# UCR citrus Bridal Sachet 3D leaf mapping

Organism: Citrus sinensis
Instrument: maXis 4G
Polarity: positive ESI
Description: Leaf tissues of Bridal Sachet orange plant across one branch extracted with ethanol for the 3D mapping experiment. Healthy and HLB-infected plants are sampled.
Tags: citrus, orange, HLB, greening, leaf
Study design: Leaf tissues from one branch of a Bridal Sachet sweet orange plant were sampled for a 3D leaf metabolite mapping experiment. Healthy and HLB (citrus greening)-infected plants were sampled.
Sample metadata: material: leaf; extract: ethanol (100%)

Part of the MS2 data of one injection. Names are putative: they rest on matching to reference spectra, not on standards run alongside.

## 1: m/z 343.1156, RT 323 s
strong (>30%): 313.0689 [C17H13O6+ loss of C2H6] 343.1180 [precursor]
medium (5-30%): 133.0635 [C9H9O+] 153.0217 178.9990 219.0008 255.1382 [C17H19O2+ loss of C2O4] 281.0744 284.0691 285.0771 [C16H13O5+ loss of C3H6O] 297.0722 [C17H13O5+ loss of C2H6O] 302.0885 310.0786 312.3246 313.0130 313.0304 314.0778 316.8820 325.0252 327.0896 328.0956 330.0893 333.0358
weak (<5%): 187.0796 311.0578 314.0580
What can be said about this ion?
C19H19O6+; most likely C19H18O6 as [M+H]+. No structure assigned.

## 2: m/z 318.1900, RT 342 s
strong (>30%): 135.0798 [C9H11O+ loss of C6H17NO5] 163.0743 [C10H11O2+ loss of C5H17NO4] 181.1209 [C11H17O2+ loss of C4H11NO4] 241.1444 [C13H21O4+ loss of C2H7NO2] 269.1380 [C14H21O5+ loss of CH7NO]
medium (5-30%): 107.0852 [C8H11+] 136.0813 164.0803 167.1048 [C10H15O2+ loss of C5H13NO4] 191.1039 195.1006 209.1151 [C12H17O3+ loss of C3H11NO3] 227.1228 242.1449 255.1216 [C13H19O5+ loss of C2H9NO] 270.1404 271.1553 [C14H23O5+ loss of CH5NO] 301.1593
weak (<5%): 108.0891 115.0546 117.0659 119.0880 153.0885 181.0872 191.1976 210.1224 243.1457 269.1916
Identity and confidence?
C15H28NO6+; most likely C15H24O6 as [M+NH4]+. No structure assigned.

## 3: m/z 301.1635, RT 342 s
strong (>30%): 107.0840 [C8H11+ loss of C7H14O6] 135.0792 [C9H11O+ loss of C6H14O5] 163.0743 [C10H11O2+ loss of C5H14O4] 181.1199 [C11H17O2+ loss of C4H8O4] 241.1413 [C13H21O4+ loss of C2H4O2] 269.1339
medium (5-30%): 108.0879 111.0420 145.0469 167.1027 182.1242 191.1284 [C9H19O4+ loss of C6H6O2] 195.1032 209.1186 210.1222 213.1093 [C11H17O4+ loss of C4H8O2] 242.1468 270.1469
weak (<5%): 108.0518 117.0632 117.0778 152.0839 164.0755 168.1117 191.1054 192.1078 229.1676 267.0013
What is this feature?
C15H25O6+; most likely C15H24O6 as [M+H]+. No structure assigned.

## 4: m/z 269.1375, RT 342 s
strong (>30%): 107.0850 [C8H11+ loss of C6H10O5] 135.0804 [C9H11O+ loss of C5H10O4] 163.0743 [C10H11O2+ loss of C4H10O3] 181.1219 [C11H17O2+ loss of C3H4O3] 209.1178 [C12H17O3+ loss of C2H4O2]
medium (5-30%): 108.0903 117.0726 118.0772 152.1154 158.9893 164.0705 167.1063 [C10H15O2+ loss of C4H6O3] 168.1053 191.1069 [C12H15O2+ loss of C2H6O3] 195.1112 196.0456 198.9568 210.0314 217.0389 220.2323 227.0365 228.0630 233.1712 237.0492 241.1415 [C13H21O4+ loss of CO] 243.0544 246.0552 261.0526
Which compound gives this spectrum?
Ion formula C14H21O5+; adduct and structure open.

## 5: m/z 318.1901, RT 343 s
strong (>30%): 135.0806 [C9H11O+ loss of C6H17NO5] 163.0743 [C10H11O2+ loss of C5H17NO4] 181.1228 [C11H17O2+ loss of C4H11NO4] 241.1415 [C13H21O4+ loss of C2H7NO2] 269.1393 [C14H21O5+ loss of CH7NO]
medium (5-30%): 107.0849 [C8H11+] 108.0884 113.0573 167.1042 182.1237 193.1203 [C12H17O2+ loss of C3H11NO4] 195.0992 209.1178 [C12H17O3+ loss of C3H11NO3] 211.0868 270.1370 271.1432
weak (<5%): 97.0616 105.0686 [C8H9+] 115.0468 129.1261 [C8H17O+ loss of C7H11NO5] 139.1138 153.0875 210.1107 227.1388 228.1357 [C15H18NO+ loss of H10O5] 242.1483 243.1480 255.1042
Identity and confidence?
C15H28NO6+; most likely C15H24O6 as [M+NH4]+. No structure assigned.

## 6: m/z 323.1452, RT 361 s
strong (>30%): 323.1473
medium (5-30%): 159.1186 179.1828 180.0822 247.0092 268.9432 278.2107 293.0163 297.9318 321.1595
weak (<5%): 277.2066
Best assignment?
No annotation.

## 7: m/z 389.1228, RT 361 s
strong (>30%): 389.1223 [precursor]
medium (5-30%): 341.0650 [C18H13O7+ loss of C2H8O] 359.0749 [C18H15O8+ loss of C2H6]
weak (<5%): 163.0757 [C10H11O2+] 169.0126 [C7H5O5+] 197.0091 [C8H5O6+ loss of C12H16O2] 212.0355 313.0704 [C17H13O6+ loss of C3H8O2] 316.0586 327.0428 327.0872 [C18H15O6+ loss of C2H6O2] 328.0928 329.0255 331.0717 342.0674 343.0441 343.0779 [C18H15O7+ loss of C2H6O] 344.0516 345.0977 [C18H17O7+ loss of C2H4O] 356.0891 360.0843 361.0833 373.0924 [C19H17O8+ loss of CH4] 374.1000
Best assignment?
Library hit: 5-Demethylnobiletin; C20H20O8; [M+H]+; COc1ccc(-c2cc(=O)c3c(O)c(OC)c(OC)c(OC)c3o2)cc1OC.

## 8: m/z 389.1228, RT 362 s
strong (>30%): 389.1224 [precursor]
medium (5-30%): 359.0753 [C18H15O8+ loss of C2H6]
weak (<5%): 163.0758 [C10H11O2+] 169.0116 [C7H5O5+] 197.0076 [C8H5O6+ loss of C12H16O2] 227.0536 [C10H11O6+ loss of C10H10O2] 316.0542 331.0802 [C17H15O7+ loss of C3H6O] 341.0634 [C18H13O7+ loss of C2H8O] 342.0693 343.0469 343.0766 [C18H15O7+ loss of C2H6O] 344.0519 356.0884 360.0771 373.0922 [C19H17O8+ loss of CH4] 374.0992
Identity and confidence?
Level 2: 5-Demethylnobiletin | C20H20O8 | [M+H]+ | COc1ccc(-c2cc(=O)c3c(O)c(OC)c(OC)c(OC)c3o2)cc1OC

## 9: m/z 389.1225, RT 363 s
strong (>30%): 389.1229 [precursor]
medium (5-30%): 341.0640 [C18H13O7+ loss of C2H8O] 359.0752 [C18H15O8+ loss of C2H6]
weak (<5%): 163.0737 [C10H11O2+] 169.0119 [C7H5O5+] 197.0065 [C8H5O6+ loss of C12H16O2] 316.0599 326.0445 327.0805 331.0784 [C17H15O7+ loss of C3H6O] 342.0636 343.0404 344.0494 356.0883 360.0821 373.0954 374.0985 375.1003
Annotation?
Neutral formula C20H20O8 ([M+H]+); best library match 5-Demethylnobiletin, SMILES COc1ccc(-c2cc(=O)c3c(O)c(OC)c(OC)c(OC)c3o2)cc1OC.

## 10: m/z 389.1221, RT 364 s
strong (>30%): 359.0754 [C18H15O8+ loss of C2H6] 389.1220 [precursor]
medium (5-30%): 197.0092 [C8H5O6+ loss of C12H16O2] 341.0623 [C18H13O7+ loss of C2H8O] 360.0787 374.0965
weak (<5%): 113.0187 165.0579 179.0009 241.0394 286.0361 301.0460 313.0666 [C17H13O6+ loss of C3H8O2] 315.0522 317.0550 326.0420 330.0391 331.0804 [C17H15O7+ loss of C3H6O] 341.1067 342.0611 343.0400 344.0770 356.0891 358.0575 373.0856 374.7626 375.1048 387.2380
Identity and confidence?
[M+H]+ of C20H20O8. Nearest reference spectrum 5-Demethylnobiletin, COc1ccc(-c2cc(=O)c3c(O)c(OC)c(OC)c(OC)c3o2)cc1OC; the fit is partial, so an isomer is as likely. The isomer 3'-Demethylnobiletin (COc1ccc(-c2cc(=O)c3c(OC)c(OC)c(OC)c(OC)c3o2)cc1O) fits about as well.

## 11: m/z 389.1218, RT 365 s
strong (>30%): 359.0724 [C18H15O8+ loss of C2H6] 389.1231 [precursor]
medium (5-30%): 197.0053 341.0634 [C18H13O7+ loss of C2H8O] 356.0835 360.0746 373.0820 374.0992
weak (<5%): 96.0822 143.0934 165.0536 167.0019 169.0113 [C7H5O5+] 230.0529 244.0771 257.0423 267.0617 286.0410 314.0388 315.0488 329.1083 329.1729 339.0817 343.0447 345.0124 345.1587 357.0888 375.1031
Which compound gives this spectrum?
[M+H]+ of C20H20O8: 5-Demethylnobiletin, COc1ccc(-c2cc(=O)c3c(O)c(OC)c(OC)c(OC)c3o2)cc1OC, or an isomer much like it. Likely class: Flavonoids.
Possible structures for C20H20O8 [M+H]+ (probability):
  41% 5-Demethylnobiletin, COc1ccc(-c2cc(=O)c3c(O)c(OC)c(OC)c(OC)c3o2)cc1OC
  7% UNII-8YB4C23QVN, COc1ccc(-c2cc(=O)c3c(OC)c(OC)c(O)c(OC)c3o2)cc1OC
  52% something else

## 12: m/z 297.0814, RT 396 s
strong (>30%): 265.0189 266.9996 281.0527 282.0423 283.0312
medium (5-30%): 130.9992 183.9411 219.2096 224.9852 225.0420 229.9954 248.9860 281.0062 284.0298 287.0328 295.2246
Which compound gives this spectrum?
No confident match or formula.

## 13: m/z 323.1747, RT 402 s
strong (>30%): 161.1330 [C12H17+ loss of C8H6N2O2] 323.1748 [precursor]
medium (5-30%): 131.0839 [C10H11+ loss of C10H12N2O2] 146.1058 162.1345 267.1133 [C16H15N2O2+ loss of C4H8] 315.0554
weak (<5%): 105.0722 135.1151 [C10H15+ loss of C10H8N2O2] 163.0608 186.0836 189.0609 238.1157 244.9896 246.0276 259.1800 261.2050 262.1221 [C18H16NO+ loss of C2H7NO] 266.0348 268.1078 279.9749 295.1891 299.1054 304.2306 309.1508 311.9545 314.6749 316.8507
Annotation?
C20H23N2O2+; most likely C20H22N2O2 as [M+H]+. No structure assigned.
Possible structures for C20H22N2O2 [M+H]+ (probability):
  10% 4-[2-(4-tert-butylphenyl)ethoxy]-1H-quinazolin-2-one, CC(C)(C)c1ccc(CCOc2nc(=O)[nH]c3ccccc23)cc1
  5% CC(C)(C)c1ccc(CCOc2ncnc3cc(O)ccc23)cc1 (in silico)
  3% CC(C)(C)c1ccc(CCn2c(=O)[nH]c3ccccc3c2=O)cc1 (in silico)
  82% something else

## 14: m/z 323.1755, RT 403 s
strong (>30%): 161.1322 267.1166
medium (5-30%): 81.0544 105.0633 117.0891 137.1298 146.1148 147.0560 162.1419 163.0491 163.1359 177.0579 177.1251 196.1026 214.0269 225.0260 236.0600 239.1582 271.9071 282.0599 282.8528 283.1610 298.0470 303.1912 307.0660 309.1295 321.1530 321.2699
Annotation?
No confident match or formula.

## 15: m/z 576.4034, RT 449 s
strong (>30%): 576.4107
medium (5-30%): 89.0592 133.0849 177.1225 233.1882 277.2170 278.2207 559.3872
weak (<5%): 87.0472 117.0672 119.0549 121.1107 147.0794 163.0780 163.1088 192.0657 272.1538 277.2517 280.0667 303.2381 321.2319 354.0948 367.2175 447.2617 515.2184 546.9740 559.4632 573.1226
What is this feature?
No confident match or formula.

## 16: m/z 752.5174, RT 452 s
strong (>30%): 752.5178 [precursor]
medium (5-30%): 89.0587 [C4H9O2+] 133.0853 [C6H13O3+] 177.1136 233.1897 [C16H25O+] 277.2162 [C18H29O2+] 735.4885 [C38H71O13+ loss of NH3]
weak (<5%): 87.0426 [C4H7O2+] 117.0689 [C9H9+] 119.0469 119.0846 [C9H11+] 121.0636 [C8H9O+] 131.0683 [C6H11O3+] 134.0883 135.0769 147.0800 [C10H11O+] 163.1111 [C11H15O+] 165.0905 [C10H13O2+] 209.1143 221.1394 234.1950 247.2035 [C17H27O+] 278.2195 321.2494 331.1673 [C23H23O2+] 507.2794 [C24H43O11+] 736.4916 737.5056
Which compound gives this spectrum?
Ion formula C38H74NO13+; adduct and structure open.

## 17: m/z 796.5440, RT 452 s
strong (>30%): 796.5437 [precursor]
medium (5-30%): 89.0588 [C4H9O2+] 133.0854 [C6H13O3+] 147.0800 [C10H11O+] 177.1128 [C8H17O4+] 233.1897 [C16H25O+] 277.2173 [C18H29O2+] 779.5179 [C40H75O14+ loss of NH3]
weak (<5%): 87.0426 [C4H7O2+] 121.0637 [C8H9O+] 131.0685 [C6H11O3+] 134.0847 135.0782 149.0939 165.0912 [C10H13O2+] 175.0941 [C8H15O4+] 191.1083 199.0918 209.1173 [C12H17O3+] 215.0865 [C17H11+] 234.1919 259.2131 261.2260 271.1482 [C21H19+] 278.2204 321.2425 [C20H33O3+] 463.2507 [C22H39O10+] 780.5122 [C39H74NO14+ loss of CH4]
Which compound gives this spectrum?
Ion formula C40H78NO14+; adduct and structure open.

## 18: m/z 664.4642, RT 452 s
strong (>30%): 664.4636 [precursor]
medium (5-30%): 89.0587 [C4H9O2+] 121.0645 [C8H9O+] 133.0853 [C6H13O3+] 165.0921 177.1135 233.1905 [C16H25O+] 277.2173 [C18H29O2+] 647.4369 [C34H63O11+ loss of NH3] 648.4448
weak (<5%): 87.0435 [C4H7O2+] 131.0728 134.0883 135.0800 [C9H11O+] 147.0798 [C10H11O+] 166.0982 175.0948 [C8H15O4+] 178.1138 209.1152 [C12H17O3+] 221.1362 [C10H21O5+] 234.1922 259.2072 265.1631 [C12H25O6+] 278.2188 309.1893 [C14H29O7+] 321.2435 419.2253 [C20H35O9+] 535.3083 [C26H47O11+ loss of C8H19N]
Identity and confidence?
Ion formula C34H66NO11+; adduct and structure open.

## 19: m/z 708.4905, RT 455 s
strong (>30%): 708.4910 [precursor]
medium (5-30%): 89.0588 [C4H9O2+] 121.0643 [C8H9O+] 133.0856 [C6H13O3+] 147.0791 [C10H11O+] 165.0886 233.1913 [C16H25O+] 277.2163 [C18H29O2+] 691.4659 [C36H67O12+ loss of NH3] 692.4589 [C35H66NO12+ loss of CH4]
weak (<5%): 87.0440 [C4H7O2+] 113.1327 [C8H17+] 122.0605 149.0960 [C10H13O+] 150.0655 163.1112 [C11H15O+] 164.0822 175.0948 [C8H15O4+] 177.1104 [C8H17O4+] 209.1239 221.1433 234.1937 259.2102 271.1519 [C14H23O5+] 278.2235 321.2380 435.2276 463.2427
What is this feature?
Ion formula C36H70NO12+; adduct and structure open.

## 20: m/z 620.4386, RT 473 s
strong (>30%): 620.4359 [precursor]
medium (5-30%): 89.0583 [C4H9O2+] 133.0857 [C6H13O3+] 177.1088 233.1921 277.2157 [C18H29O2+] 603.4121 [C32H59O10+ loss of NH3] 604.4040 [C31H58NO10+ loss of CH4]
weak (<5%): 87.0427 [C4H7O2+] 113.1334 [C8H17+] 121.0653 [C8H9O+] 135.1069 143.0949 147.0813 [C10H11O+] 149.0878 150.0669 163.1103 [C11H15O+] 165.0862 170.0844 189.0965 209.1181 [C12H17O3+] 278.2238 303.2377 319.2256 [C20H31O3+] 327.1985 [C14H31O8+] 492.2764 [C23H42NO10+ loss of C9H20] 605.4241 607.8209
Which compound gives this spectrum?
Ion formula C32H62NO10+; adduct and structure open.

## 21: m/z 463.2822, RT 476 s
strong (>30%): 337.2745 [C21H37O3+ loss of C2H7O4P]
medium (5-30%): 183.0428 338.2780 339.2857 [C21H39O3+ loss of C2H5O4P]
weak (<5%): 81.0677 83.0869 107.0870 111.0764 115.0759 121.1033 137.1294 141.1347 187.9804 189.1656 201.0533 223.1441 245.2193 263.2403 277.2191 337.0221 337.8717 339.2446 388.8919 407.0346 434.0963 445.2760 450.2827 463.2820 [precursor]
What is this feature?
C23H44O7P+; most likely C23H43O7P as [M+H]+. No structure assigned.
Possible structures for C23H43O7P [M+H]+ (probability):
  50% CCCCCC=CCC=CCCCCCCCC(=O)OCC(O)COP(=O)(O)OCC
  4% CCCCCC=CCC=CCCCCCCCC(=O)OCC(O)COP(=O)(OC)OC (in silico)
  3% CCCCCC=CCC=CCCCCCCCC(=O)OC(CO)COP(=O)(O)OCC (in silico)
  43% something else

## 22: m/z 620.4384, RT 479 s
strong (>30%): 620.4343 [precursor]
medium (5-30%): 133.0872 233.1924 277.2118 603.4078 [C32H59O10+ loss of NH3] 604.4149
weak (<5%): 87.0439 [C4H7O2+] 89.0401 89.0594 [C4H9O2+] 90.0624 121.0645 [C8H9O+] 122.0680 124.0833 147.0798 [C10H11O+] 150.0889 157.0185 163.1116 [C11H15O+] 166.1015 177.1111 [C8H17O4+] 191.1065 [C12H15O2+] 221.1374 [C10H21O5+] 253.1441 [C14H21O4+] 255.1545 278.2169 359.2021 [C18H31O7+] 492.2848 603.7220 605.4246
Identity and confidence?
Ion formula C32H62NO10+; adduct and structure open.
